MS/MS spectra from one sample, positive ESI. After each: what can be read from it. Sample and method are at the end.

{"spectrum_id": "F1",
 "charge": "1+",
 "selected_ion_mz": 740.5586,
 "peakList": [[740.5544,0.68,"C42H79NO7P+ precursor"],[697.5126,0.47],[599.5366,0.08],[577.5549,0.11,"C38H73O3+ (loss of C4H6NO4P)"],[392.2922,0.07,"C20H43NO4P+"],[378.2766,0.31,"C19H41NO4P+"],[363.2893,1.00,"C23H39O3+"],[349.2737,0.20,"C22H37O3+"],[184.0733,0.08,"C5H15NO4P+"],[164.0083,0.14]]}
Interpretation: Ion formula C42H79NO7P+; adduct and structure open. Class: Glycerophospholipids. (p = 0.99). RT 482 s. Energy setting: 23.

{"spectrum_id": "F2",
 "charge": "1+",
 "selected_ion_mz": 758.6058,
 "peakList": [[758.6110,0.12,"C43H85NO7P+ precursor"],[617.5493,0.04,"C40H73O4+ (loss of C3H12NO3P)"],[503.1074,0.03],[429.0881,0.03],[415.0365,0.02],[359.0278,0.02],[355.0699,0.03],[299.0618,0.06],[281.0510,0.03],[184.0732,1.00,"C5H15NO4P+"]]}
Interpretation: Best ion formula, uncertain: C43H85NO7P+. RT 483 s. Energy setting: 23.

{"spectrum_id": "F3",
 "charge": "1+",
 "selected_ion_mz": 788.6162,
 "peakList": [[649.6014,0.02],[605.5499,0.04,"C39H73O4+ (loss of C5H14NO4P)"],[186.0778,0.07],[185.0769,0.21],[184.0732,1.00,"C5H15NO4P+"]]}
Interpretation: Fragments are those of a phosphatidylcholine. Mass fits PC 36:1, C44H86NO8P, as [M+H]+. Only the total of carbons and double bonds is known. RT 484 s. Energy setting: 23.

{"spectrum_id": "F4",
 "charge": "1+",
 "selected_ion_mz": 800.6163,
 "peakList": [[800.6134,0.11,"C45H87NO8P+ precursor"],[185.0768,0.06],[184.0731,1.00,"C5H15NO4P+"]]}
Interpretation: C45H87NO8P+; most likely C45H86NO8P as [M+H]+. No structure assigned. Class: Glycerophospholipids. (p = 0.96). RT 484 s. Energy setting: 23.

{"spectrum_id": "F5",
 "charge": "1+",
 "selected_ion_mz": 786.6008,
 "peakList": [[786.6046,0.19,"C44H85NO8P+ precursor"],[645.5727,0.06],[185.0769,0.03],[184.0732,1.00,"C5H15NO4P+"]]}
Interpretation: Ion formula C44H85NO8P+; adduct and structure open. Class: Glycerophospholipids. (p = 0.96). RT 485 s. Energy setting: 23.

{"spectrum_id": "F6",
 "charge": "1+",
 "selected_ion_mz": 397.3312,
 "peakList": [[397.3309,1.00,"C24H45O4+ precursor"],[155.1429,0.11,"C10H19O+"],[127.1117,0.13,"C8H15O+"],[109.1010,0.02,"C8H13+"],[99.0805,0.02,"C6H11O+"],[95.0854,0.03,"C7H11+"],[85.1012,0.02,"C6H13+"],[81.0698,0.10,"C6H9+"],[71.0854,0.03,"C5H11+"],[57.0699,0.07,"C4H9+"]]}
Interpretation: Ion formula C24H45O4+; adduct and structure open. Class: Fatty Acyls. Possibly formed in the source. (p = 0.99). RT 486 s. Energy setting: 23.

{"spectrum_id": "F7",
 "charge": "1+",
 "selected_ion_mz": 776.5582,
 "peakList": [[733.5139,0.34,"C41H75NaO7P+ (loss of C2H5N)"],[635.5359,0.04,"C41H72NaO3+ (loss of C2H8NO4P)"],[613.5566,0.02],[591.5342,0.09,"C38H71O4+ (loss of C5H9NNaO3P)"],[186.0776,0.03],[185.0769,0.10],[184.0732,1.00],[164.0083,0.09,"C2H8NNaO4P+"]]}
Interpretation: Ion formula C43H80NNaO7P+; adduct and structure open. This ion alone may not settle the call. (p = 0.93). RT 486 s. Energy setting: 23.

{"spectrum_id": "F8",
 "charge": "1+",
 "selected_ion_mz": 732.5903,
 "peakList": [[732.5982,0.12,"C41H83NO7P+ precursor"],[591.5334,0.07,"C38H71O4+ (loss of C3H12NO3P)"],[184.0732,1.00,"C5H15NO4P+"]]}
Interpretation: [M+H]+ of PC O-33:1, C41H82NO7P. (p = 0.99). RT 488 s. Energy setting: 23.

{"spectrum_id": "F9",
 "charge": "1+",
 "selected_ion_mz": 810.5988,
 "peakList": [[810.5978,1.00,"C44H86NNaO8P+ precursor"],[752.5267,0.03],[751.5235,0.64,"C41H77NaO8P+ (loss of C3H9N)"],[669.5809,0.11],[630.6166,0.01],[627.5314,0.36,"C39H72NaO4+ (loss of C5H14NO4P)"],[605.5503,0.07,"C39H73O4+"],[184.0733,0.35],[146.9817,0.13,"C2H5NaO4P+"],[86.0964,0.07,"C5H12N+"]]}
Interpretation: Ion formula C44H86NNaO8P+; adduct and structure open. (p = 0.95). RT 489 s. Energy setting: 23.

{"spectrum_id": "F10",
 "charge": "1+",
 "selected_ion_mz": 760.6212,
 "peakList": [[638.5847,0.02],[621.5728,0.06],[577.5186,0.04,"C37H69O4+ (loss of C6H18NO3P)"],[186.0778,0.03],[185.0769,0.08],[184.0732,1.00,"C5H15NO4P+"]]}
Interpretation: Lipid: PC O-35:1 (C43H86NO7P, [M+H]+). RT 489 s. Energy setting: 23.

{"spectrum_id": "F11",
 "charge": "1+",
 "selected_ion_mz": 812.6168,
 "peakList": [[812.6132,0.19,"C46H87NO8P+ precursor"],[753.5322,0.05],[629.5391,0.02],[207.9981,0.04],[185.0768,0.05],[184.0731,1.00,"C5H15NO4P+"]]}
Interpretation: PC 38:3, C46H86NO8P, [M+H]+; phosphatidylcholine by its class-specific fragments. Sum composition; the individual chains are not resolved. RT 490 s. Energy setting: 23.

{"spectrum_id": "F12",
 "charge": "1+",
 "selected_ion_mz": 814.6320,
 "peakList": [[814.6317,0.23,"C46H89NO8P+ precursor"],[184.0732,1.00,"C5H15NO4P+"]]}
Interpretation: C46H89NO8P+; most likely C46H88NO8P as [M+H]+. No structure assigned. Class: Glycerophospholipids. (p = 0.99). RT 493 s. Energy setting: 23.

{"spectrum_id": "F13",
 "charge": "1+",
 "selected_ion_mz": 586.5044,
 "peakList": [[569.4229,0.09],[425.3627,0.87,"C26H49O4+ (loss of C8H19NO2)"],[397.3313,1.00,"C24H45O4+ (loss of C10H23NO2)"],[369.3024,0.11],[278.2832,0.18,"C19H36N+"],[264.2686,0.92,"C18H34N+"],[177.1120,0.09],[155.1437,0.09,"C10H19O+"],[133.0858,0.20],[89.0596,0.10]]}
Interpretation: Ion formula C34H68NO6+; adduct and structure open. Class: Glycerolipids. (p = 1.00). RT 494 s. Energy setting: 23.

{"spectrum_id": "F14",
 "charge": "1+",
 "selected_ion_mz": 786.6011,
 "peakList": [[786.6032,0.11,"C44H85NO8P+ precursor"],[645.5808,0.26,"C42H77O4+ (loss of C2H8NO4P)"],[184.0731,1.00,"C5H15NO4P+"]]}
Interpretation: Ion formula C44H85NO8P+; adduct and structure open. (p = 0.96). RT 496 s. Energy setting: 23.

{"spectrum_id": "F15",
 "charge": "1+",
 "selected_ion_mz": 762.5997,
 "peakList": [[577.5187,0.07,"C37H69O4+ (loss of C5H16NO4P)"],[385.2735,0.04,"C25H37O3+"],[186.0776,0.04],[185.0769,0.11],[184.0732,1.00,"C5H15NO4P+"]]}
Interpretation: Level 3: PC 34:0 | C42H84NO8P | [M+H]+. RT 498 s. Energy setting: 23.

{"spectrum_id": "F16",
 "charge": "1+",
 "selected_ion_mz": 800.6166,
 "peakList": [[800.6233,0.05,"C45H87NO8P+ precursor"],[659.5874,0.05],[185.0768,0.07],[184.0732,1.00,"C5H15NO4P+"]]}
Interpretation: C45H87NO8P+; most likely C45H86NO8P as [M+H]+. No structure assigned. Class: Glycerophospholipids. (p = 0.95). RT 499 s. Energy setting: 23.

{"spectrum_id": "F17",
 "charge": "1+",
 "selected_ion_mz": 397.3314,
 "peakList": [[397.3311,1.00,"C24H45O4+ precursor"],[155.1430,0.10,"C10H19O+"],[137.1324,0.02,"C10H17+"],[127.1117,0.11,"C8H15O+"],[99.0805,0.02,"C6H11O+"],[95.0855,0.03,"C7H11+"],[85.1011,0.02,"C6H13+"],[81.0698,0.08,"C6H9+"],[71.0855,0.02,"C5H11+"],[57.0699,0.08,"C4H9+"]]}
Interpretation: Ion formula C24H45O4+; adduct and structure open. Class: Fatty Acyls. Possibly formed in the source. (p = 0.99). RT 499 s. Energy setting: 23.

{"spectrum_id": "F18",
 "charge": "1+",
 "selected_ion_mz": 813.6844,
 "peakList": [[757.5612,0.03],[631.5635,0.04],[186.0775,0.16],[185.0768,0.27],[184.0731,1.00,"C5H15NO4P+"]]}
Interpretation: Level 3: SM 42:2;O2 | C47H93N2O6P | [M+H]+. Only the total of carbons and double bonds is known. RT 499 s. Energy setting: 23.

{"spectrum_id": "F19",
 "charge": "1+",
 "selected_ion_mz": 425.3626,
 "peakList": [[425.3622,1.00,"C26H49O4+ precursor"],[183.1745,0.03,"C12H23O+"],[155.1430,0.11,"C10H19O+"],[127.1117,0.04,"C8H15O+"],[109.1012,0.02,"C8H13+"],[95.0855,0.04,"C7H11+"],[85.1011,0.03,"C6H13+"],[81.0698,0.10,"C6H9+"],[71.0855,0.04,"C5H11+"],[57.0699,0.05,"C4H9+"]]}
Interpretation: Ion formula C26H49O4+; adduct and structure open. Possibly formed in the source. (p = 1.00). RT 502 s. Energy setting: 23.

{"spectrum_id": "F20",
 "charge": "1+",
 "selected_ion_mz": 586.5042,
 "peakList": [[578.3167,0.08],[569.4260,0.19],[490.7547,0.08],[453.3915,0.09],[425.3626,0.86,"C26H49O4+ (loss of C8H19NO2)"],[397.3316,1.00,"C24H45O4+ (loss of C10H23NO2)"],[369.3007,0.24,"C22H41O4+"],[335.8911,0.08],[133.0862,0.15],[89.0598,0.13]]}
Interpretation: Best ion formula, uncertain: C34H68NO6+. RT 504 s. Energy setting: 23.

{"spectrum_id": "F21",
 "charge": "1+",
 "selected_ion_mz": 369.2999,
 "peakList": [[369.2999,1.00,"C22H41O4+ precursor"],[225.1847,0.01,"C14H25O2+ (loss of C8H16O2)"],[155.1428,0.01,"C10H19O+"],[145.1224,0.01,"C8H17O2+"],[127.1117,0.25,"C8H15O+"],[109.1012,0.03,"C8H13+"],[99.0804,0.03,"C6H11O+"],[81.0698,0.08,"C6H9+"],[71.0855,0.01],[57.0699,0.13,"C4H9+"]]}
Interpretation: Ion formula C22H41O4+; adduct and structure open. (p = 1.00). RT 505 s. Energy setting: 23.

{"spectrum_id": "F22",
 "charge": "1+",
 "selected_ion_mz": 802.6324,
 "peakList": [[802.6327,0.20,"C45H89NO8P+ precursor"],[185.0770,0.03],[184.0732,1.00,"C5H15NO4P+"]]}
Interpretation: C45H89NO8P+; most likely C45H88NO8P as [M+H]+. No structure assigned. Class: Glycerophospholipids. (p = 0.91). RT 505 s. Energy setting: 23.

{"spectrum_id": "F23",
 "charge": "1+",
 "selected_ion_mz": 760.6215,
 "peakList": [[184.0732,1.00,"C5H15NO4P+"]]}
Interpretation: [M+H]+ of PC O-35:1, C43H86NO7P. (p = 0.91). RT 508 s. Energy setting: 23.

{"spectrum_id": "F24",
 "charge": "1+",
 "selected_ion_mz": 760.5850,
 "peakList": [[760.5935,0.12,"C42H83NO8P+ precursor"],[505.1056,0.02],[301.0591,0.02],[299.0619,0.04],[184.0734,1.00,"C5H15NO4P+"]]}
Interpretation: C42H83NO8P+; most likely C42H82NO8P as [M+H]+. No structure assigned. Class: Glycerophospholipids. (p = 0.91). RT 510 s. Energy setting: 23.

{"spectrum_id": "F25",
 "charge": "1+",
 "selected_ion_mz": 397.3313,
 "peakList": [[397.3308,1.00,"C24H45O4+ precursor"],[225.1847,0.01,"C14H25O2+ (loss of C10H20O2)"],[155.1428,0.09,"C10H19O+"],[127.1116,0.13,"C8H15O+"],[109.1010,0.02,"C8H13+"],[99.0804,0.03,"C6H11O+"],[95.0854,0.03,"C7H11+"],[81.0698,0.10,"C6H9+"],[71.0855,0.03,"C5H11+"],[57.0699,0.07,"C4H9+"]]}
Interpretation: Ion formula C24H45O4+; adduct and structure open. Class: Fatty Acyls. (p = 0.99). RT 510 s. Energy setting: 23.

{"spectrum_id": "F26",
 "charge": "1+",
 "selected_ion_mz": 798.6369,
 "peakList": [[798.6380,0.19,"C46H89NO7P+ precursor"],[780.6699,0.03],[618.6168,0.03],[264.2688,0.03],[207.9983,0.08],[184.0732,1.00,"C5H15NO4P+"]]}
Interpretation: Lipid: PC O-38:3 (C46H88NO7P, [M+H]+). Sum composition; the individual chains are not resolved. RT 512 s. Energy setting: 23.

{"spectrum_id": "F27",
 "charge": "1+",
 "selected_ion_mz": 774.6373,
 "peakList": [[774.6426,0.15,"C44H89NO7P+ precursor"],[184.0731,1.00,"C5H15NO4P+"]]}
Interpretation: C44H89NO7P+; most likely C44H88NO7P as [M+H]+. No structure assigned. Class: Glycerophospholipids. (p = 0.95). RT 512 s. Energy setting: 23.

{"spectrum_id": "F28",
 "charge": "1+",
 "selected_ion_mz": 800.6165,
 "peakList": [[659.5966,0.16,"C43H79O4+ (loss of C2H8NO4P)"],[184.0732,1.00,"C5H15NO4P+"]]}
Interpretation: Ion formula C45H87NO8P+; adduct and structure open. Class: Glycerophospholipids. (p = 1.00). RT 512 s. Energy setting: 23.

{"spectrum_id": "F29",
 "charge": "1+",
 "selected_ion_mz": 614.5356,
 "peakList": [[614.5270,0.09],[453.3936,0.93,"C28H53O4+ (loss of C8H19NO2)"],[425.3622,1.00,"C26H49O4+ (loss of C10H23NO2)"],[415.2570,0.08],[397.3303,0.45,"C24H45O4+"],[369.2990,0.16,"C22H41O4+"],[358.0669,0.08],[357.0682,0.09],[335.8799,0.06],[68.8867,0.08]]}
Interpretation: C36H72NO6+; most likely C36H68O6 as [M+NH4]+. No structure assigned. Class: Glycerolipids. (p = 0.98). RT 513 s. Energy setting: 23.

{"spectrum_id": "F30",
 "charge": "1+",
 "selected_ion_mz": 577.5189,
 "peakList": [[577.5187,1.00,"C37H69O4+ precursor"],[265.2527,0.02,"C18H33O+"],[253.2528,0.02,"C17H33O+"],[251.2371,0.02,"C17H31O+"],[109.1012,0.02,"C8H13+"],[97.1012,0.02,"C7H13+"],[95.0855,0.03,"C7H11+"],[83.0855,0.02,"C6H11+"],[81.0699,0.02,"C6H9+"],[71.0855,0.01,"C5H11+"]]}
Interpretation: Ion formula C37H69O4+; adduct and structure open. (p = 1.00). RT 513 s. Energy setting: 23.

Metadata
Organism: Homo sapiens
MS platform: Thermo Orbitrap Exploris 240
This injection: treatment: HCMV infection (TB40/E-GFP); time: 72 hours post infection; material: cultured fibroblast cells; strain: HFF-hTERT fibroblasts; chromatography: Reversed phase; Phenomenex Kinetex C18 (100 x 2.1mm,2.6um); sample source: Primary human fibroblast cells (HFF)
Title: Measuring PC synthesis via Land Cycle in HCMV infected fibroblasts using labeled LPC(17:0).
